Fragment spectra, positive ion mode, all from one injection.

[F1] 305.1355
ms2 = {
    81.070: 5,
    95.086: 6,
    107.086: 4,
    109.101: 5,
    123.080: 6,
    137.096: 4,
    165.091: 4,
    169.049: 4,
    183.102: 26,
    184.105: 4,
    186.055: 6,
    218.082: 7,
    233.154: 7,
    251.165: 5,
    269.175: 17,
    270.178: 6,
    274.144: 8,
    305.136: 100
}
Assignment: C15H22NaO5+; most likely C15H22O5 as [M+Na]+. No structure assigned. Retention 188 s.
Assigned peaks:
- 81.070: C6H9+
- 95.086: C7H11+
- 107.086: C8H11+
- 109.101: C8H13+
- 137.096: C9H13O+
- 165.091: C10H13O2+
- 169.049: C8H9O4+
- 183.102: C10H15O3+
- 305.136: precursor
Candidates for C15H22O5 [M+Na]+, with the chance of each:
- 0.19 artemisinin, CC1CCC2C(C)C(=O)OC3OC4(C)CCC1C32OO4
- 0.81 something else

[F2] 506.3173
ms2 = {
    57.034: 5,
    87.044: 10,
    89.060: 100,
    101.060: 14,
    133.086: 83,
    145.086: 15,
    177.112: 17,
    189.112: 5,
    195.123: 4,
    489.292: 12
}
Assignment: Level 3: related to the [M+NH4]+ ion of undecaethylene glycol, OCCOCCOCCOCCOCCOCCOCCOCCOCCOCCOCCO, with -CH2 (-14.0157 Da). (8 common, 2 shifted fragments) Ion C21H48NO12+, neutral C21H44O12. Likely change: one CH2 fewer (demethylated form or lower homolog). Treat the relationship as a lead only. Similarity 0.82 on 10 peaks. Retention 127 s.
Assigned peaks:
- 87.044: C4H7O2+
- 89.060: C4H9O2+
- 177.112: C8H17O4+
- 489.292: C21H45O12+ loss of NH3

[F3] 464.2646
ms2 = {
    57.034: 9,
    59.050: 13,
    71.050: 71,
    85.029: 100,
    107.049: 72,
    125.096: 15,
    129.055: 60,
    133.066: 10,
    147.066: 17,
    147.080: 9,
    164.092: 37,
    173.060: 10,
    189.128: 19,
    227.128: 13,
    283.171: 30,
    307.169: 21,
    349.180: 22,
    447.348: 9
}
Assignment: Composition C25H38NO7+; not identified further. Retention 220 s.
Assigned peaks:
- 57.034: C3H5O+
- 59.050: C3H7O+
- 71.050: C4H7O+
- 85.029: C4H5O2+
- 107.049: C7H7O+
- 129.055: C6H9O3+
- 133.066: C9H9O+
- 147.066: C6H11O4+
- 147.080: C10H11O+
- 164.092: C6H14NO4+
- 173.060: C11H9O2+
- 189.128: C13H17O+
- 227.128: C12H19O4+
- 283.171: C19H23O2+
- 349.180: C23H25O3+

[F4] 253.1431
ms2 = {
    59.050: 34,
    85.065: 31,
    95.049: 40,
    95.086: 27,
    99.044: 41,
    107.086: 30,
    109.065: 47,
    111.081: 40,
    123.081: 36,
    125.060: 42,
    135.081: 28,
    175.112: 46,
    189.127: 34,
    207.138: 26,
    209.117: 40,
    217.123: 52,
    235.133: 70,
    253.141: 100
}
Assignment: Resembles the [M+H-H2O]+ spectrum of artemisinin (CC1CCC2C(C)C(=O)OC3OC4(C)CCC1C32OO4, m/z 265.1434); the precursor differs by -C. (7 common, 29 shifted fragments) Ion formula C14H21O4+. The link is tentative. Retention 146 s.
Assigned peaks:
- 59.050: C3H7O+
- 85.065: C5H9O+
- 95.049: C6H7O+
- 95.086: C7H11+
- 99.044: C5H7O2+
- 107.086: C8H11+
- 109.065: C7H9O+
- 111.081: C7H11O+
- 125.060: C7H9O2+
- 135.081: C9H11O+
- 175.112: C12H15O+ loss of C2H6O3
- 189.127: C13H17O+ loss of CH2O2 + H2O
- 207.138: C13H19O2+ loss of CH2O2
- 217.123: C14H17O2+ loss of 2 H2O
- 235.133: C14H19O3+ loss of H2O
- 253.141: precursor

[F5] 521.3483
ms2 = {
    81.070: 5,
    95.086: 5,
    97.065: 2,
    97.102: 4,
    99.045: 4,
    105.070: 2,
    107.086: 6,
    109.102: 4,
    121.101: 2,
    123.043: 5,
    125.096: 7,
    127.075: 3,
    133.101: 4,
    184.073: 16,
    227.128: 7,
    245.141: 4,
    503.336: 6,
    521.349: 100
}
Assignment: Ion C30H49O7+; neutral C30H48O7, RDBE 7; structure open. Retention 251 s.
Assigned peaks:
- 81.070: C6H9+
- 95.086: C7H11+
- 97.065: C6H9O+
- 97.102: C7H13+
- 99.045: C5H7O2+
- 105.070: C8H9+
- 107.086: C8H11+
- 109.102: C8H13+
- 127.075: C7H11O2+
- 184.073: C9H12O4+•
- 227.128: C12H19O4+
- 503.336: C30H47O6+ loss of H2O
- 521.349: precursor

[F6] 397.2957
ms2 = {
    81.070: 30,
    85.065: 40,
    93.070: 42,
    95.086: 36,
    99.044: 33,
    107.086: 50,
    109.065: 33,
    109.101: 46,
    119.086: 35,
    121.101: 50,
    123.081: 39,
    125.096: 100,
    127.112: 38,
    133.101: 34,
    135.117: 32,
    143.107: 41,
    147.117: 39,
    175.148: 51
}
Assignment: Formula C23H40O5 ([M+H]+), rings plus double bonds: 4. No structure assigned. Retention 210 s.
Assigned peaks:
- 81.070: C6H9+
- 85.065: C5H9O+
- 93.070: C7H9+
- 95.086: C7H11+
- 99.044: C5H7O2+
- 107.086: C8H11+
- 109.065: C7H9O+
- 109.101: C8H13+
- 119.086: C9H11+
- 127.112: C8H15O+
- 135.117: C10H15+
- 143.107: C8H15O2+
- 147.117: C11H15+
- 175.148: C13H19+

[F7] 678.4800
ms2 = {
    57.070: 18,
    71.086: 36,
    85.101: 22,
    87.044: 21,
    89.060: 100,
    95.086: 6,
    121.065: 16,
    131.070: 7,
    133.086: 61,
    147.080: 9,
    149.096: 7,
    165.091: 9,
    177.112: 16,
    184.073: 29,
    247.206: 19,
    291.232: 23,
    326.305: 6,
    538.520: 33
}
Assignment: Composition C35H68NO11+; not identified further. Class: Phenol ethers. Retention 322 s.
Assigned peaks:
- 57.070: C4H9+
- 71.086: C5H11+
- 85.101: C6H13+
- 87.044: C4H7O2+
- 89.060: C4H9O2+
- 95.086: C7H11+
- 121.065: C8H9O+
- 131.070: C6H11O3+
- 147.080: C10H11O+
- 149.096: C10H13O+
- 165.091: C10H13O2+
- 177.112: C8H17O4+
- 184.073: C9H12O4+•
- 247.206: C17H27O+
- 291.232: C19H31O2+
- 326.305: C20H40NO2+

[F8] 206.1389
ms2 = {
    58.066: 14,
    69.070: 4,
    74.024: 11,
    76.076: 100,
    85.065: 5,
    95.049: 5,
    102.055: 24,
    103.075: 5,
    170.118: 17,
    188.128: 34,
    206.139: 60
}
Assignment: Neutral formula C9H19NO4 ([M+H]+); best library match Dexpanthenol, SMILES CC(C)(CO)C(O)C(=O)NCCCO. Isomers are not excluded. Class: Lipids and lipid-like molecules / Fatty Acyls. Retention 34 s.
Assigned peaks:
- 58.066: C3H8N+
- 69.070: C5H9+
- 74.024: C2H4NO2+
- 76.076: C3H10NO+
- 85.065: C5H9O+
- 95.049: C6H7O+
- 102.055: C4H8NO2+
- 103.075: C5H11O2+
- 170.118: C9H16NO2+ loss of 2 H2O
- 188.128: C9H18NO3+ loss of H2O
- 206.139: precursor

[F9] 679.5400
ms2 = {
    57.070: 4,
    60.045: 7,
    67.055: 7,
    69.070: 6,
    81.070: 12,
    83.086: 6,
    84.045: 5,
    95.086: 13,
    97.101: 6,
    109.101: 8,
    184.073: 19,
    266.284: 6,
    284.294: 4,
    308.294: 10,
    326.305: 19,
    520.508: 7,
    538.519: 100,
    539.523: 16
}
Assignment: Composition C36H76N2O7P+; not identified further. Class: Organic phosphoric acids and derivatives. Retention 329 s.
Assigned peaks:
- 57.070: C4H9+
- 60.045: C2H6NO+
- 67.055: C5H7+
- 69.070: C5H9+
- 81.070: C6H9+
- 83.086: C6H11+
- 84.045: C4H6NO+
- 95.086: C7H11+
- 97.101: C7H13+
- 109.101: C8H13+
- 184.073: C5H15NO4P+
- 266.284: C18H36N+
- 284.294: C18H38NO+
- 308.294: C20H38NO+
- 326.305: C20H40NO2+
- 520.508: C34H66NO2+
- 538.519: C34H68NO3+

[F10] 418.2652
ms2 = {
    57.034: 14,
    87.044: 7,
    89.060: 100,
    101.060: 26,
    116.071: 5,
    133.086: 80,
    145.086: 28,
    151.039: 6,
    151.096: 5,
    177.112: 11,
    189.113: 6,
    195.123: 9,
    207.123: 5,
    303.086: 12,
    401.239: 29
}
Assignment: C17H40NO10+; most likely C17H36O10 as [M+NH4]+. No structure assigned. Class: Glycerolipids. Retention 109 s.
Assigned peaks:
- 57.034: C3H5O+
- 87.044: C4H7O2+
- 89.060: C4H9O2+
- 101.060: C5H9O2+
- 145.086: C7H13O3+
- 151.039: C8H7O3+
- 151.096: C6H15O4+
- 177.112: C8H17O4+
- 189.113: C9H17O4+
- 195.123: C8H19O5+
- 207.123: C9H19O5+
- 401.239: C17H37O10+ loss of NH3
Candidates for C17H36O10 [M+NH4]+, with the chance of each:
- 0.08 OCCOCCOCCOCCOCCOCC(O)COCCOCCO (in silico)
- 0.07 OCCOCCOCCOCCOCC(O)COCCOCCOCCO (in silico)
- 0.85 something else

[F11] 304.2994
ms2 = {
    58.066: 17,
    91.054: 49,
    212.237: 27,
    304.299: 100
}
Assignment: Composition C21H38N+; not identified further. Class: Benzene and substituted derivatives. Retention 315 s.
Assigned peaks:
- 58.066: C3H8N+
- 91.054: C7H7+
- 212.237: C14H30N+ loss of C7H8
- 304.299: precursor

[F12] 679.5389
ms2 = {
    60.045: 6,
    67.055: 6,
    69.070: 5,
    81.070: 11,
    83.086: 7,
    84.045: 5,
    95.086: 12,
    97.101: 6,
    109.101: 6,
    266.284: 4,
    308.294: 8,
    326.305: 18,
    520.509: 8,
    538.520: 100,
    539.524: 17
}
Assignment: Lipid PE-Cer 34:0;O3 (C36H75N2O7P, [M+H]+); chains and positions are not fixed. Retention 307 s.
Assigned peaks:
- 60.045: C2H6NO+
- 67.055: C5H7+
- 69.070: C5H9+
- 81.070: C6H9+
- 83.086: C6H11+
- 84.045: C4H6NO+
- 95.086: C7H11+
- 97.101: C7H13+
- 109.101: C8H13+
- 266.284: C18H36N+
- 308.294: C20H38NO+
- 326.305: C20H40NO2+
- 520.509: C34H66NO2+
- 538.520: C34H68NO3+

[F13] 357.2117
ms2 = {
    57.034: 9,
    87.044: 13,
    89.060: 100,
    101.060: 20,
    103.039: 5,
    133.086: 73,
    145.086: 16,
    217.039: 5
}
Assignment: C15H33O9+; most likely C15H32O9 as [M+H]+. No structure assigned. Class: Glycerolipids. Retention 104 s.
Assigned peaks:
- 57.034: C3H5O+
- 87.044: C4H7O2+
- 89.060: C4H9O2+
- 101.060: C5H9O2+
- 103.039: C4H7O3+
- 145.086: C7H13O3+
Candidates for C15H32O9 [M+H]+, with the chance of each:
- 0.10 1,3-bis[2-[2-(2-hydroxyethoxy)ethoxy]ethoxy]propan-2-ol, OCCOCCOCCOCC(O)COCCOCCOCCO
- 0.07 OCCOCCOCCOCCOCC(O)COCCOCCO (in silico)
- 0.83 something else

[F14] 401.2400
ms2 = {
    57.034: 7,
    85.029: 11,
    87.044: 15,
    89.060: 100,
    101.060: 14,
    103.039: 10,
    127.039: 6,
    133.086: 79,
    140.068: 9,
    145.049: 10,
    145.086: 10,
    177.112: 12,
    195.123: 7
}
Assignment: C17H37O10+; most likely C17H36O10 as [M+H]+. No structure assigned. Retention 115 s.
Assigned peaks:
- 57.034: C3H5O+
- 85.029: C4H5O2+
- 87.044: C4H7O2+
- 89.060: C4H9O2+
- 101.060: C5H9O2+
- 103.039: C4H7O3+
- 127.039: C6H7O3+
- 145.049: C6H9O4+
- 145.086: C7H13O3+
- 177.112: C8H17O4+
- 195.123: C8H19O5+
Candidates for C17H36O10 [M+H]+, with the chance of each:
- 0.08 OCCOCCOCCOCCOCC(O)COCCOCCOCCO (in silico)
- 0.03 OCCOCCOCCOCCOCC(CO)OCCOCCOCCO (in silico)
- 0.89 something else

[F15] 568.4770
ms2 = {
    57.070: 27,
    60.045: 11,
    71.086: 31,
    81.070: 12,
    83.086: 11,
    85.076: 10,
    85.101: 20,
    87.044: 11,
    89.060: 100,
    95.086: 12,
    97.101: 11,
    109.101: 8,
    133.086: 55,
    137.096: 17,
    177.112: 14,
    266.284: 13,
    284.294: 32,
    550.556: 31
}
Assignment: Composition C30H66NO8+; not identified further. Retention 357 s.
Assigned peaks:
- 57.070: C4H9+
- 71.086: C5H11+
- 81.070: C6H9+
- 83.086: C6H11+
- 85.101: C6H13+
- 87.044: C4H7O2+
- 95.086: C7H11+
- 97.101: C7H13+
- 109.101: C8H13+
- 137.096: C9H13O+
- 266.284: C18H36N+
- 284.294: C18H38NO+

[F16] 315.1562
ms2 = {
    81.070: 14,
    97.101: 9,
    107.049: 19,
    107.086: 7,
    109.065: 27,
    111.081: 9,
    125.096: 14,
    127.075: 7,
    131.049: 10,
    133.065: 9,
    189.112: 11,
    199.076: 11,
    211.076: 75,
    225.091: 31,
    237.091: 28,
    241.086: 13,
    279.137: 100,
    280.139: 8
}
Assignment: Composition C17H24NaO4+; not identified further. This ion alone may not settle the call. Retention 185 s.
Assigned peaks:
- 81.070: C6H9+
- 97.101: C7H13+
- 107.049: C7H7O+
- 107.086: C8H11+
- 109.065: C7H9O+
- 111.081: C7H11O+
- 127.075: C7H11O2+
- 131.049: C9H7O+
- 133.065: C9H9O+
- 189.112: C9H17O4+

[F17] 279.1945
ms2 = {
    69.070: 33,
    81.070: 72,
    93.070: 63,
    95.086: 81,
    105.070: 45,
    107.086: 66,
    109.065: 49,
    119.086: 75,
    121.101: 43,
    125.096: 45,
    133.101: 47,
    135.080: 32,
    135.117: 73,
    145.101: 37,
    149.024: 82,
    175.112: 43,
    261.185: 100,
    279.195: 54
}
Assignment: Level 3: related to the [M+H]+ ion of 1-methyl-4-(6-methylhept-5-en-2-yl)-2,3-dioxabicyclo[2.2.2]oct-5-ene, CC(C)=CCCC(C)C12C=CC(C)(CC1)OO2, with +C2H2O (+42.0106 Da). (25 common, 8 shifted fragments) Likely C17H26O3, observed as [M+H]+. The link is tentative. Retention 224 s.
Assigned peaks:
- 69.070: C5H9+
- 81.070: C6H9+
- 93.070: C7H9+
- 95.086: C7H11+
- 105.070: C8H9+
- 107.086: C8H11+
- 109.065: C7H9O+
- 119.086: C9H11+
- 135.080: C9H11O+
- 135.117: C10H15+
- 145.101: C11H13+
- 175.112: C12H15O+
- 261.185: C17H25O2+ loss of H2O
- 279.195: precursor

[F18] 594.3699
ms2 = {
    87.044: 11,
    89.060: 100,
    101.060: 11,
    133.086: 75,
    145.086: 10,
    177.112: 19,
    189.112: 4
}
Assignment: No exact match. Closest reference: dodecaethylene glycol, OCCOCCOCCOCCOCCOCCOCCOCCOCCOCCOCCOCCO ([M+NH4]+ 564.3590), shifted by +30.0106 (+CH2O). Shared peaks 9, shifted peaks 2. That gives C25H52O14 ([M+NH4]+). Treat the relationship as a lead only. Retention 137 s.
Assigned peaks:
- 87.044: C4H7O2+
- 89.060: C4H9O2+
- 177.112: C8H17O4+

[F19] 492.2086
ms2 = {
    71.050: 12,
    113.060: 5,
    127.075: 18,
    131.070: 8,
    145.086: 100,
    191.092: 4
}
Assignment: C21H34NO12+; most likely C21H30O12 as [M+NH4]+. No structure assigned. Retention 165 s.
Assigned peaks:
- 71.050: C4H7O+
- 113.060: C6H9O2+
- 127.075: C7H11O2+
- 131.070: C6H11O3+
- 145.086: C7H13O3+
- 191.092: C8H15O5+

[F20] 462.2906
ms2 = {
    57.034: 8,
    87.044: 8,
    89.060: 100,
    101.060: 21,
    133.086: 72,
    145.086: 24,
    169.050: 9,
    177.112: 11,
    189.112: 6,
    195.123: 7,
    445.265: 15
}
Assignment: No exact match. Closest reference: undecaethylene glycol, OCCOCCOCCOCCOCCOCCOCCOCCOCCOCCOCCO ([M+NH4]+ 520.3328), shifted by -58.0419 (-C3H6O). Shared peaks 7, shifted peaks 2. Ion C19H44NO11+, neutral C19H40O11. The formula is firmer than the structure. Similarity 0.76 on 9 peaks. Retention 118 s.
Assigned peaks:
- 87.044: C4H7O2+
- 89.060: C4H9O2+
- 177.112: C8H17O4+
- 445.265: C19H41O11+ loss of NH3

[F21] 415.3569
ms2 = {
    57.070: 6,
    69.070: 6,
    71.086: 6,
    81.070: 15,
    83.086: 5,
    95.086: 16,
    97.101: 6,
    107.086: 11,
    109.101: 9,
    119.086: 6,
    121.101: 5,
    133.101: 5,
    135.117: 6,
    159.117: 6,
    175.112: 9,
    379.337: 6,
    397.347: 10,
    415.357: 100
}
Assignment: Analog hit: Ergosterol peroxide | CC(C)C(C)C=CC(C)C1CCC2C1(C)CCC1C23C=CC2(CC(O)CCC12C)OO3 | [M+H]+ | delta -13.9793 | +H2 -O. 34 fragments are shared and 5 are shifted. Ion C28H47O2+, neutral C28H46O2. Most simply a carbonyl reduced to CH2, position undetermined. Treat the relationship as a lead only. Retention 372 s.
Assigned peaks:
- 57.070: C4H9+
- 69.070: C5H9+
- 81.070: C6H9+
- 83.086: C6H11+
- 95.086: C7H11+
- 97.101: C7H13+
- 107.086: C8H11+
- 109.101: C8H13+
- 119.086: C9H11+
- 135.117: C10H15+
- 159.117: C12H15+
- 175.112: C12H15O+
- 379.337: C28H43+ loss of 2 H2O
- 397.347: C28H45O+ loss of H2O
- 415.357: precursor

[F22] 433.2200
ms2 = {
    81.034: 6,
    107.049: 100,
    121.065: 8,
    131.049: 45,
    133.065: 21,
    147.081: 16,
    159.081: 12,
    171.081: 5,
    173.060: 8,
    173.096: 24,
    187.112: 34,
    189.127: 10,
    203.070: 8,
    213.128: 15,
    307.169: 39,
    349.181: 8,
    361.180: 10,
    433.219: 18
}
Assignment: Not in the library, but it fragments like 2-[1,7-bis(4-hydroxyphenyl)heptan-3-yloxy]-6-(hydroxymethyl)oxane-3,4,5-triol (OCC1OC(OC(CCCCc2ccc(O)cc2)CCc2ccc(O)cc2)C(O)C(O)C1O) offset by -30.0106 = -CH2O. (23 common, 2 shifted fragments) So [M+H]+ of C24H32O7. The link is tentative. Retention 194 s.
Assigned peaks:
- 107.049: C7H7O+
- 121.065: C8H9O+
- 131.049: C9H7O+
- 133.065: C9H9O+
- 147.081: C10H11O+
- 159.081: C11H11O+
- 171.081: C12H11O+
- 173.060: C11H9O2+
- 173.096: C12H13O+
- 187.112: C13H15O+
- 189.127: C13H17O+
- 203.070: C12H11O3+
- 213.128: C15H17O+
- 307.169: C21H23O2+
- 349.181: C23H25O3+ loss of CH8O4
- 433.219: precursor

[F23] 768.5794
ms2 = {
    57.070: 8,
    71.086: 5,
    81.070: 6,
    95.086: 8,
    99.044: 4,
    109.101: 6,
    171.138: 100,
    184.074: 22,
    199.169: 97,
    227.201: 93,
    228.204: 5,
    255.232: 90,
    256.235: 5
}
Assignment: C40H82NO12+; most likely C40H78O12 as [M+NH4]+. No structure assigned. Class: Glycerolipids. Retention 367 s.
Assigned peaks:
- 57.070: C4H9+
- 71.086: C5H11+
- 81.070: C6H9+
- 95.086: C7H11+
- 99.044: C5H7O2+
- 109.101: C8H13+
- 171.138: C10H19O2+
- 184.074: C9H12O4+•
- 199.169: C12H23O2+
- 227.201: C14H27O2+
- 255.232: C16H31O2+
Candidates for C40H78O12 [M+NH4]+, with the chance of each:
- 0.44 CCCCCCCCCCCC(=O)OCCOCCOCCOCCOCCOCCOCCOCCOCCOC(=O)CCCCCCCCC
- 0.08 CCCCCCCCCCCCCC(=O)OCCOCCOCCOCCOCCOCCOCCOCCOCCOC(=O)CCCCCCC (in silico)
- 0.48 something else

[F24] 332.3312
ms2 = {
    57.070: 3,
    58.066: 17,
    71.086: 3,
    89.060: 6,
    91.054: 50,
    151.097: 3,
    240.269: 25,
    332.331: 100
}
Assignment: [M]+ of C23H42N: Benzyl-dimethyl-tetradecylammonium, CCCCCCCCCCCCCC[N+](C)(C)Cc1ccccc1, or an isomer much like it. Class: Benzene and substituted derivatives. Retention 333 s.
Assigned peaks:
- 57.070: C4H9+
- 58.066: C3H8N+
- 71.086: C5H11+
- 91.054: C7H7+
- 240.269: C16H34N+ loss of C7H8
- 332.331: precursor
Candidates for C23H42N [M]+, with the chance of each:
- 0.95 Benzyl-dimethyl-tetradecylammonium, CCCCCCCCCCCCCC[N+](C)(C)Cc1ccccc1
- 0.05 something else

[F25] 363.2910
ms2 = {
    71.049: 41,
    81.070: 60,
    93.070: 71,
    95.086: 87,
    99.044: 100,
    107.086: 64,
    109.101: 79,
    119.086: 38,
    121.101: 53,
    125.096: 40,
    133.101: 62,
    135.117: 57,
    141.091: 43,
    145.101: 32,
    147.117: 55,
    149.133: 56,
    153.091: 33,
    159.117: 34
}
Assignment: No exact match. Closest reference: 14-(hydroxymethyl)-5,9-dimethyltetracyclo[11.2.1.0,.0,]hexadecan-5-ol, CC1(O)CCCC2(C)C1CCC13CC(CO)C(CCC12)C3 ([M+H]+ 293.2475), shifted by +70.0419 (+C4H6O). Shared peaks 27, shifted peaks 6. That gives C23H38O3 ([M+H]+). The link is tentative. Retention 247 s.
Assigned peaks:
- 71.049: C4H7O+
- 81.070: C6H9+
- 93.070: C7H9+
- 95.086: C7H11+
- 107.086: C8H11+
- 109.101: C8H13+
- 119.086: C9H11+
- 135.117: C10H15+
- 141.091: C8H13O2+
- 145.101: C11H13+
- 147.117: C11H15+
- 153.091: C9H13O2+
- 159.117: C12H15+

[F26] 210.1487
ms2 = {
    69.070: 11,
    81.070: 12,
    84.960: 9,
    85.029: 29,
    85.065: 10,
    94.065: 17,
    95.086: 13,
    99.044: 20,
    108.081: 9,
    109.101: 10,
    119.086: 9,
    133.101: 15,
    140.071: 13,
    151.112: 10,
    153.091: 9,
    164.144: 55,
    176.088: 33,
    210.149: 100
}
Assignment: C12H20NO2+; most likely C12H19NO2 as [M+H]+. No structure assigned. Retention 288 s.
Assigned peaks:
- 69.070: C5H9+
- 81.070: C6H9+
- 85.029: C4H5O2+
- 85.065: C5H9O+
- 94.065: C6H8N+
- 95.086: C7H11+
- 99.044: C5H7O2+
- 108.081: C7H10N+
- 109.101: C8H13+
- 119.086: C9H11+ loss of C3H9NO2
- 140.071: C7H10NO2+ loss of C5H10
- 151.112: C10H15O+ loss of C2H5NO
- 153.091: C9H13O2+ loss of C3H7N
- 164.144: C11H18N+ loss of CH2O2
- 210.149: precursor

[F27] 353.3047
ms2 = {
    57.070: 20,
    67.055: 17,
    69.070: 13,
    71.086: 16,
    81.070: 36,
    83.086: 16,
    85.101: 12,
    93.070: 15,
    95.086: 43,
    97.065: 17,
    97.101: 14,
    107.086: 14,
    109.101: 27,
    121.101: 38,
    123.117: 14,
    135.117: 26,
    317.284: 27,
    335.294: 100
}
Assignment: Composition C22H41O3+; not identified further. Retention 341 s.
Assigned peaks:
- 57.070: C4H9+
- 67.055: C5H7+
- 69.070: C5H9+
- 71.086: C5H11+
- 81.070: C6H9+
- 83.086: C6H11+
- 85.101: C6H13+
- 93.070: C7H9+
- 95.086: C7H11+
- 97.065: C6H9O+
- 97.101: C7H13+
- 107.086: C8H11+
- 109.101: C8H13+
- 123.117: C9H15+
- 135.117: C10H15+
- 317.284: C22H37O+ loss of 2 H2O
- 335.294: C22H39O2+ loss of H2O

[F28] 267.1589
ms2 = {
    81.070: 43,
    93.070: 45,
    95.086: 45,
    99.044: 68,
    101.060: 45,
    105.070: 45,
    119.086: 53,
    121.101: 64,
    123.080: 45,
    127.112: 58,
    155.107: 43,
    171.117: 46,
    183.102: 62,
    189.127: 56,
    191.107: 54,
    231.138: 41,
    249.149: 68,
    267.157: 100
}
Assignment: Not annotated. Retention 196 s.

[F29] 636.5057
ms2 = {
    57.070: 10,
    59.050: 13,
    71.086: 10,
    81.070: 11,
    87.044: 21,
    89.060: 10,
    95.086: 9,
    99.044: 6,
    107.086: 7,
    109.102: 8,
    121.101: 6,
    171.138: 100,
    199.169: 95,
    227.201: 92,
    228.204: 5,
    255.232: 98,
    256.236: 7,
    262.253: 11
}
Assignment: C34H70NO9+; most likely C34H66O9 as [M+NH4]+. No structure assigned. Retention 371 s.
Assigned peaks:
- 57.070: C4H9+
- 59.050: C3H7O+
- 71.086: C5H11+
- 81.070: C6H9+
- 87.044: C4H7O2+
- 95.086: C7H11+
- 99.044: C5H7O2+
- 107.086: C8H11+
- 109.102: C8H13+
- 171.138: C10H19O2+
- 199.169: C12H23O2+
- 227.201: C14H27O2+
- 255.232: C16H31O2+
- 262.253: C18H32N+
Candidates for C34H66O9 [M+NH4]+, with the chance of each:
- 0.20 CCCCCCCCCCCCCC(=O)OCCOCCOCCOCCOCCOCCOC(=O)CCCCCCC (in silico)
- 0.03 CCCCCCCCCCCC(=O)OCCOCCOCCOCCOCCOCCOC(=O)CCCCCCCCC
- 0.77 something else

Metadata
Sample origin: Homo sapiens
Acquired on: Q Exactive
Sample: method: C18 positive ESI, Q Exactive; clinical group: healthy; extract: ethanol-water (9:1); material: arm skin
Study: Amerindians UrbanizationGradient
Repository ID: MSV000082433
